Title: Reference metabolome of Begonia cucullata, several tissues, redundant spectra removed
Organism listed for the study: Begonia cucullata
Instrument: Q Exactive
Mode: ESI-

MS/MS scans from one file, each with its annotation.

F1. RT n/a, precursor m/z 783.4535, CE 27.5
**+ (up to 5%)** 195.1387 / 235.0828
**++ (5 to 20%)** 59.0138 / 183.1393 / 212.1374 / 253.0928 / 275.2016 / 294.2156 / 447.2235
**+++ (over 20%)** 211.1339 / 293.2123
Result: No annotation.

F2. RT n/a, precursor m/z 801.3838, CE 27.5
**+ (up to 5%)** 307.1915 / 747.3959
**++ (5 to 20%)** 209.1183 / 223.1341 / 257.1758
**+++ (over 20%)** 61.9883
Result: Unassigned.

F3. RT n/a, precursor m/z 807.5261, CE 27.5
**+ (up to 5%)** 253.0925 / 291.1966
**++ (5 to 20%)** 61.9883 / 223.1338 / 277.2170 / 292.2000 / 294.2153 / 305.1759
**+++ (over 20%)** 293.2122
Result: No confident match or formula.

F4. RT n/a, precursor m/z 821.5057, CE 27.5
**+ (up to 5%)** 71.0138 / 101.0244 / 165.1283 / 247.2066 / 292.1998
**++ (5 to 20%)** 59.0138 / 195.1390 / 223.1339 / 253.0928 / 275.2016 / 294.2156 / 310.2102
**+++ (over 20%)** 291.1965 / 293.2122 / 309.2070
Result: No annotation.

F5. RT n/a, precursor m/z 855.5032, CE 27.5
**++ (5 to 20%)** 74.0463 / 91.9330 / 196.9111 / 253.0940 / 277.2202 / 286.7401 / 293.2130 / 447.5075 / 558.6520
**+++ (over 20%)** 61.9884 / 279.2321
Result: No annotation.

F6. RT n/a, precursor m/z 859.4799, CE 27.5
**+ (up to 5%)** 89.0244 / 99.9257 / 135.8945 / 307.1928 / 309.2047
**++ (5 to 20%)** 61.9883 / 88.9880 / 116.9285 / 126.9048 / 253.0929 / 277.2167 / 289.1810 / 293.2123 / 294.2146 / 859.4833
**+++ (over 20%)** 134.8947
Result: Not annotated.

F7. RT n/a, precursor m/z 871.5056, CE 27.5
**+ (up to 5%)** 210.1212
**++ (5 to 20%)** 61.9883 / 71.0138 [C3H3O2-] / 83.0501 [C5H7O-] / 85.0296 [C4H5O2-] / 89.0246 [C3H5O3-] / 101.0244 [C4H5O3-] / 111.0816 [C7H11O-] / 113.0245 [C5H5O3-] / 163.1127 [C11H15O-] / 165.1283 [C11H17O-] / 169.1232 [C10H17O2-] / 211.1340 [C12H19O3-] / 227.1287 [C12H19O4-] / 229.1437 / 235.0824 [C9H15O7-] / 289.1795 / 291.1966 [C18H27O3-] / 293.2118 / 307.1912 [C18H27O4-] / 310.2105
**+++ (over 20%)** 116.9287 / 171.1027 [C9H15O3-] / 197.1183 [C11H17O3-] / 209.1183 [C12H17O3-] / 253.0929 [C9H17O8-] / 309.2071 [C18H29O4-] / 327.2178 [C18H31O5-]
Result: Ion formula C45H75O16-; adduct and structure open.

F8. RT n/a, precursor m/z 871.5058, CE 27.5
**++ (5 to 20%)** 71.0138 [C3H3O2-] / 83.0502 [C5H7O-] / 85.0296 [C4H5O2-] / 89.0245 [C3H5O3-] / 101.0245 [C4H5O3-] / 114.9341 / 153.0921 [C9H13O2-] / 163.1129 [C11H15O-] / 165.1287 [C11H17O-] / 197.1181 [C11H17O3-] / 227.1292 [C12H19O4-] / 229.1445 [C12H21O4-] / 235.0823 [C9H15O7-] / 289.1808 [C18H25O3-] / 293.2130 [C18H29O3-] / 325.2025 [C18H29O5-] / 328.2214
**+++ (over 20%)** 61.9883 / 116.9286 / 171.1027 [C9H15O3-] / 201.1133 [C10H17O4-] / 209.1182 [C12H17O3-] / 211.1340 [C12H19O3-] / 253.0929 [C9H17O8-] / 291.1966 [C18H27O3-] / 307.1914 [C18H27O4-] / 309.2069 [C18H29O4-] / 327.2177 [C18H31O5-]
Result: Ion formula C45H75O16-; adduct and structure open.
